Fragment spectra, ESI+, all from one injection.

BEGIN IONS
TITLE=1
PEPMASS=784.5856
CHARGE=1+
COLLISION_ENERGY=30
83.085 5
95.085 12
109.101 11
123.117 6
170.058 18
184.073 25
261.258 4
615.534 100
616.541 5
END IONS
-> Ion C44H83NO8P+, likely [M+H]+ of C44H82NO8P; structure open. tR 13.5 min.
Chance of each structure for C44H82NO8P [M+H]+: CCCCCC=CCC=CCCCCCCCC(=O)OCC(COP(=O)(O)OCCN(C)C)OC(=O)CCCCCCCCC=CCCCCCCCC (in silico) 10% | not listed 90%
Peak assignments: 616.541: C36H75NO4P+ | 615.534: C40H71O4+ | 261.258: C19H33+ | 184.073: C5H15NO4P+ | 170.058: C4H13NO4P+ | 123.117: C9H15+ | 109.101: C8H13+ | 95.085: C7H11+ | 83.085: C6H11+

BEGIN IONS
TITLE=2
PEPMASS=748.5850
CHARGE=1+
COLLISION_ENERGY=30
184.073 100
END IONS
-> phosphatidylcholine; PC 33:0; C41H82NO8P; [M+H]+. tR 14.4 min.
Peak assignments: 184.073: C5H15NO4P+

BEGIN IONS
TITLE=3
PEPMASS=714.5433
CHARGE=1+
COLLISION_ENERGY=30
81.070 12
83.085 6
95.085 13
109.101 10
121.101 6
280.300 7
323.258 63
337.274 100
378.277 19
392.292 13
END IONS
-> Ion C40H77NO7P+, likely [M+H]+ of C40H76NO7P; structure open. tR 14.6 min.
Peak assignments: 392.292: C20H43NO4P+ | 378.277: C19H41NO4P+ | 337.274: C21H37O3+ | 323.258: C20H35O3+ | 280.300: C19H38N+ | 121.101: C9H13+ | 109.101: C8H13+ | 95.085: C7H11+ | 83.085: C6H11+ | 81.070: C6H9+

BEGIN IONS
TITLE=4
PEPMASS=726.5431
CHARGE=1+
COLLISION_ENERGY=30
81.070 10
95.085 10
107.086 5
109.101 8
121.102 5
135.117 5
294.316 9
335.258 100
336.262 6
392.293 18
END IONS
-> The ion is C41H77NO7P+. tR 14.2 min.
Peak assignments: 392.293: C20H43NO4P+ | 335.258: C21H35O3+ | 135.117: C10H15+ | 121.102: C9H13+ | 109.101: C8H13+ | 107.086: C8H11+ | 95.085: C7H11+ | 81.070: C6H9+

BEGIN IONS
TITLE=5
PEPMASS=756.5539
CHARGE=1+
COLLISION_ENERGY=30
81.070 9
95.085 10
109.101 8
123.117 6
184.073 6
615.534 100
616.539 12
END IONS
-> The ion is C42H79NO8P+. tR 13.8 min.
Peak assignments: 615.534: C40H71O4+ | 184.073: C5H15NO4P+ | 123.117: C9H15+ | 109.101: C8H13+ | 95.085: C7H11+ | 81.070: C6H9+

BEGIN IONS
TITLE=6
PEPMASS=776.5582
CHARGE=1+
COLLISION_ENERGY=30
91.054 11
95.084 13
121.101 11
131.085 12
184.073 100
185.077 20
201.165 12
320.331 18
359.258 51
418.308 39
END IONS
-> The ion is C45H79NO7P+. tR 13.7 min.
Peak assignments: 418.308: C22H45NO4P+ | 359.258: C23H35O3+ | 320.331: C22H42N+ | 184.073: C5H15NO4P+ | 131.085: C10H11+ | 121.101: C9H13+ | 95.084: C7H11+ | 91.054: C7H7+

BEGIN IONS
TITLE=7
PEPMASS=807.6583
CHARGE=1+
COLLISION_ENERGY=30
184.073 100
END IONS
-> The ion is C44H92N2O8P+. tR 14.6 min.
Peak assignments: 184.073: C5H15NO4P+

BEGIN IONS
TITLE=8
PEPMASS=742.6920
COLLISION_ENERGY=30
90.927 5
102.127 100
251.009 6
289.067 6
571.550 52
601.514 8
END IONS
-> No confident match or formula. tR 14.4 min.

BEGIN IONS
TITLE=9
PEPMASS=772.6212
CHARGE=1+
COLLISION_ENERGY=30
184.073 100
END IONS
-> [M+H]+ of PC O-36:2, C44H86NO7P. tR 14.6 min.
Peak assignments: 184.073: C5H15NO4P+

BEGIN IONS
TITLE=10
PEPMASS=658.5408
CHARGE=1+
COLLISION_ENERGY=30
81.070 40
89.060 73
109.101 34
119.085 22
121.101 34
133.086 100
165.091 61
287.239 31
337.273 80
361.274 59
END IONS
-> Ion C41H72NO5+, likely [M+NH4]+ of C41H68O5; structure open. tR 13.6 min.
Peak assignments: 337.273: C21H37O3+ | 165.091: C10H13O2+ | 121.101: C9H13+ | 119.085: C9H11+ | 109.101: C8H13+ | 81.070: C6H9+

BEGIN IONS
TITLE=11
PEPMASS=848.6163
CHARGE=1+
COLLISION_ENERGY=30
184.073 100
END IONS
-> Ion C49H87NO8P+, likely [M+H]+ of C49H86NO8P; structure open. Likely class: Glycerophospholipids. tR 13.7 min.
Peak assignments: 184.073: C5H15NO4P+

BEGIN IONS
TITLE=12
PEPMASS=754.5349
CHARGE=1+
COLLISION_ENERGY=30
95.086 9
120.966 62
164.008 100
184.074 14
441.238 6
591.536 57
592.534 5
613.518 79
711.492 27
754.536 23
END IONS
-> The ion is C40H78NNaO8P+. tR 14.6 min.
Peak assignments: 754.536: C40H78NNaO8P+ (precursor) | 711.492: C38H73NaO8P+ (C2H5N lost) | 164.008: C2H8NNaO4P+ | 95.086: C7H11+

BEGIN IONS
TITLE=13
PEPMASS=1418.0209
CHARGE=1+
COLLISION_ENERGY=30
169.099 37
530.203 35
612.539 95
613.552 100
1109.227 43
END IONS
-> No annotation. tR 14.2 min.

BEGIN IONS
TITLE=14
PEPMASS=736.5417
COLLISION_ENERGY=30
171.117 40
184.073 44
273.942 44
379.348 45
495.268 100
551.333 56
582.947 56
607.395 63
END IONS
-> Unassigned. tR 14.1 min.

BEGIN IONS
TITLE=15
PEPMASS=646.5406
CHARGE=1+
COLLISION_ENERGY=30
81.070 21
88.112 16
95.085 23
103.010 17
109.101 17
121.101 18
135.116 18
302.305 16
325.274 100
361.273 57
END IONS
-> The ion is C40H72NO5+. tR 14.7 min.
Peak assignments: 361.273: C23H37O3+ | 325.274: C20H37O3+ | 302.305: C18H40NO2+ | 135.116: C10H15+ | 121.101: C9H13+ | 109.101: C8H13+ | 95.085: C7H11+ | 81.070: C6H9+

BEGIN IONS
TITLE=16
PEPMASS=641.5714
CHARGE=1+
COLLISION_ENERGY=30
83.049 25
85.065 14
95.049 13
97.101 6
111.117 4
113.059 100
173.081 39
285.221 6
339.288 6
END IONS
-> Tentative composition C39H77O6+. tR 14.4 min.
Peak assignments: 339.288: C21H39O3+ | 285.221: C20H29O+ | 173.081: C8H13O4+ | 113.059: C6H9O2+ | 111.117: C8H15+ | 97.101: C7H13+ | 95.049: C6H7O+ | 85.065: C5H9O+ | 83.049: C5H7O+

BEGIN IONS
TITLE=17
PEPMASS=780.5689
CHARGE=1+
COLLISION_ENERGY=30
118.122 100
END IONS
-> Not annotated. tR 14.2 min.

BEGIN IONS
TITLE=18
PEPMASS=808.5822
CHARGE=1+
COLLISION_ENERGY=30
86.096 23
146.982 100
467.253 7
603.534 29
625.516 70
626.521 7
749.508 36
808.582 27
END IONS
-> The ion is C44H84NNaO8P+. tR 13.3 min.
Peak assignments: 808.582: C44H84NNaO8P+ (precursor) | 749.508: C41H75NaO8P+ (C3H9N lost) | 603.534: C39H71O4+ | 467.253: C23H41NaO6P+ | 146.982: C2H5NaO4P+ | 86.096: C5H12N+

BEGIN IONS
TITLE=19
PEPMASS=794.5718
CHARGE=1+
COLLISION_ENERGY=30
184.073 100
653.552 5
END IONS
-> The ion is C45H81NO8P+. tR 13.6 min.
Peak assignments: 184.073: C5H15NO4P+

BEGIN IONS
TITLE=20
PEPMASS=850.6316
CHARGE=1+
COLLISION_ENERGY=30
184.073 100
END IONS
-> The ion is C49H89NO8P+. tR 14.5 min.
Peak assignments: 184.073: C5H15NO4P+

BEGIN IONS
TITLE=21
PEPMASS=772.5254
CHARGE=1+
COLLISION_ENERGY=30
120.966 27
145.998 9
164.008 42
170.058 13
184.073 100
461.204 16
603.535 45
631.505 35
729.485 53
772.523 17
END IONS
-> The ion is C43H76NNaO7P+. Another ion of the same compound would help confirm this. tR 13.8 min.
Peak assignments: 772.523: C43H76NNaO7P+ (precursor) | 603.535: C39H71O4+ | 164.008: C2H8NNaO4P+ | 145.998: C2H6NNaO3P+

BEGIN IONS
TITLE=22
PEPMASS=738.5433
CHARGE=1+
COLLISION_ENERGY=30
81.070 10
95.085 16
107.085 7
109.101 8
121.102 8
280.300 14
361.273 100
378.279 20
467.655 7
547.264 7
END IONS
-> The ion is C42H77NO7P+. tR 13.5 min.
Peak assignments: 378.279: C26H36NO+ | 361.273: C23H37O3+ | 280.300: C19H38N+ | 121.102: C9H13+ | 109.101: C8H13+ | 107.085: C8H11+ | 95.085: C7H11+ | 81.070: C6H9+

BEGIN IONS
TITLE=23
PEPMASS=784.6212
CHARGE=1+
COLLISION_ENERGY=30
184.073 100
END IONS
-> Ion C45H87NO7P+, likely [M+H]+ of C45H86NO7P; structure open. Likely class: Glycerophospholipids. tR 14.6 min.
Peak assignments: 184.073: C5H15NO4P+

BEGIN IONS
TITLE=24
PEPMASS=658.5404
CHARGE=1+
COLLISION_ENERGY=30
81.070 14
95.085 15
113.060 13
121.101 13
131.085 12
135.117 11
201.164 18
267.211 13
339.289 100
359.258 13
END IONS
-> Level 3: DG 18:1_20:5 | C41H68O5 | [M+NH4]+. tR 14.4 min.
Peak assignments: 359.258: C23H35O3+ | 339.289: C21H39O3+ | 267.211: C20H27+ | 201.164: C15H21+ | 135.117: C10H15+ | 131.085: C10H11+ | 121.101: C9H13+ | 113.060: C6H9O2+ | 95.085: C7H11+ | 81.070: C6H9+

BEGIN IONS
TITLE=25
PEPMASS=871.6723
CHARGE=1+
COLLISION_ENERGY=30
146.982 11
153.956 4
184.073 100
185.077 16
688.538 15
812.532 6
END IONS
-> Unknown. tR 13.6 min.

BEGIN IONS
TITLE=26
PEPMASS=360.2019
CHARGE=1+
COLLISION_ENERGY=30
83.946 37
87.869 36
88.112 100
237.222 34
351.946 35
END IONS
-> The ion is C17H30NO7+. Another ion of the same compound would help confirm this. tR 13.6 min.
Peak assignments: 88.112: C5H14N+

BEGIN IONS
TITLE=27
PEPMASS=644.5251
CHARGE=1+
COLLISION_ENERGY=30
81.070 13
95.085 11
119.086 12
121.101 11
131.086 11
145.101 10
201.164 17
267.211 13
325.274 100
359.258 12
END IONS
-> Ion C40H70NO5+, likely [M+NH4]+ of C40H66O5; structure open. tR 13.7 min.
Peak assignments: 359.258: C23H35O3+ | 325.274: C20H37O3+ | 267.211: C20H27+ | 201.164: C15H21+ | 145.101: C11H13+ | 131.086: C10H11+ | 121.101: C9H13+ | 119.086: C9H11+ | 95.085: C7H11+ | 81.070: C6H9+

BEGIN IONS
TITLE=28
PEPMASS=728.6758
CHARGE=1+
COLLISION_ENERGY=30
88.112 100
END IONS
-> Formula only (level 4): ion C44H90NO6+; adduct uncertain. tR 14.4 min.

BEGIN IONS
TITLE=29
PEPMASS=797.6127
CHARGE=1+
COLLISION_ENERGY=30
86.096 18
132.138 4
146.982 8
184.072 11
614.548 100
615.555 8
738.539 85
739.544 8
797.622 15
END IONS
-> Ion C43H87N2NaO7P+, likely [M+Na]+ of C43H87N2O7P; structure open. tR 14.3 min.
Peak assignments: 797.622: C43H87N2NaO7P+ (precursor) | 738.539: C40H78NNaO7P+ (C3H9N lost) | 614.548: C38H73NNaO3+ | 146.982: C2H5NaO4P+ | 132.138: C7H18NO+ | 86.096: C5H12N+

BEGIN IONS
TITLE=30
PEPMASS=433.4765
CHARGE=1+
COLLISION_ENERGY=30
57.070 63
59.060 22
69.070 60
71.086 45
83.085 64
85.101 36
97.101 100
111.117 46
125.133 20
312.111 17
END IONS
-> The ion is best explained as C31H61+. tR 14.4 min.
Peak assignments: 125.133: C9H17+ | 111.117: C8H15+ | 97.101: C7H13+ | 85.101: C6H13+ | 83.085: C6H11+ | 71.086: C5H11+ | 69.070: C5H9+ | 57.070: C4H9+

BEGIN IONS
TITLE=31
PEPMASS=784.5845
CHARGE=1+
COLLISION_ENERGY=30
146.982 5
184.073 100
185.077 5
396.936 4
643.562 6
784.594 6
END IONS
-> The ion is C42H84NNaO8P+. Likely class: Glycerophospholipids. Another ion of the same compound would help confirm this. tR 14.7 min.
Peak assignments: 643.562: C40H76NaO4+ | 146.982: C2H5NaO4P+

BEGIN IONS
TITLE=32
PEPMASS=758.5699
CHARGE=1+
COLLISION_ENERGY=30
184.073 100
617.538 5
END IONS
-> phosphatidylcholine; PC 34:2; C42H80NO8P; [M+H]+. tR 14.2 min.
Peak assignments: 184.073: C5H15NO4P+

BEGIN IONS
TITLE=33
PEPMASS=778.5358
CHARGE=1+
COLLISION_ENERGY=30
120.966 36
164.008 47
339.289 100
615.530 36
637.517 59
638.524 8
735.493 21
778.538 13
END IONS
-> Tentative composition C42H78NNaO8P+. tR 13.6 min.
Peak assignments: 778.538: C42H78NNaO8P+ (precursor) | 735.493: C40H73NaO8P+ (C2H5N lost) | 638.524: C36H74NNaO4P+ | 615.530: C38H72NaO4+ | 339.289: C21H39O3+ | 164.008: C2H8NNaO4P+

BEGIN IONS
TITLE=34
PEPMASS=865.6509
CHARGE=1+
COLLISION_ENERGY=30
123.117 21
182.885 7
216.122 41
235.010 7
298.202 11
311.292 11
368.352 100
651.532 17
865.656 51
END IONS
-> Not annotated. tR 13.8 min.

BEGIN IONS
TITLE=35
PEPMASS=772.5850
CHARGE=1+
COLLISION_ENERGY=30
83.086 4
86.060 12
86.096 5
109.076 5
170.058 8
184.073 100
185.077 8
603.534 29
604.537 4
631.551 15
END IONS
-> The ion is C43H83NO8P+. tR 14.2 min.
Peak assignments: 603.534: C39H71O4+ | 184.073: C5H15NO4P+ | 170.058: C4H13NO4P+ | 86.096: C5H12N+ | 86.060: C4H8NO+ | 83.086: C6H11+

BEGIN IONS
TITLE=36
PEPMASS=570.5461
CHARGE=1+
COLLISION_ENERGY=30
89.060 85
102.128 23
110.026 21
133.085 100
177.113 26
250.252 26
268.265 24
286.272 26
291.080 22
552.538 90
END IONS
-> Ion C35H72NO4+, likely [M+H]+ of C35H71NO4; structure open. tR 13.6 min.
Peak assignments: 250.252: C17H32N+ | 102.128: C6H16N+

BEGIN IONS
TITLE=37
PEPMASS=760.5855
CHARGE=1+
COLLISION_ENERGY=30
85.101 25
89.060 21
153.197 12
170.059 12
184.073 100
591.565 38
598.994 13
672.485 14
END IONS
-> Lipid: PC 34:1 (C42H82NO8P, [M+H]+). tR 14.6 min.
Peak assignments: 184.073: C5H15NO4P+ | 85.101: C6H13+

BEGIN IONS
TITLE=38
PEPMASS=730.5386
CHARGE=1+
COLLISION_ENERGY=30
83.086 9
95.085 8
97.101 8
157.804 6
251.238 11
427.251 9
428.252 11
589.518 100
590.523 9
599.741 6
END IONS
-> The ion is C40H77NO8P+. Likely class: Glycerophospholipids. tR 14.2 min.
Peak assignments: 589.518: C38H69O4+ | 97.101: C7H13+ | 95.085: C7H11+ | 83.086: C6H11+

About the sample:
Source: Caenorhabditis elegans
Mass spectrometer: Thermo Orbitrap ID-X Tribrid
Study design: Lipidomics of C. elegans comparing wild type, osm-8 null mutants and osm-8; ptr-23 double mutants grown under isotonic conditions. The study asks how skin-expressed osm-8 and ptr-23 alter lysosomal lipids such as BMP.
Time: day 1 adult
Method: positive mode lipidomics, C18
Genotype: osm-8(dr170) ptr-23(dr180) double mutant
Material: whole worms (day 1 adults)
Medium: NGM plates with OP50, 51 mM NaCl
Study: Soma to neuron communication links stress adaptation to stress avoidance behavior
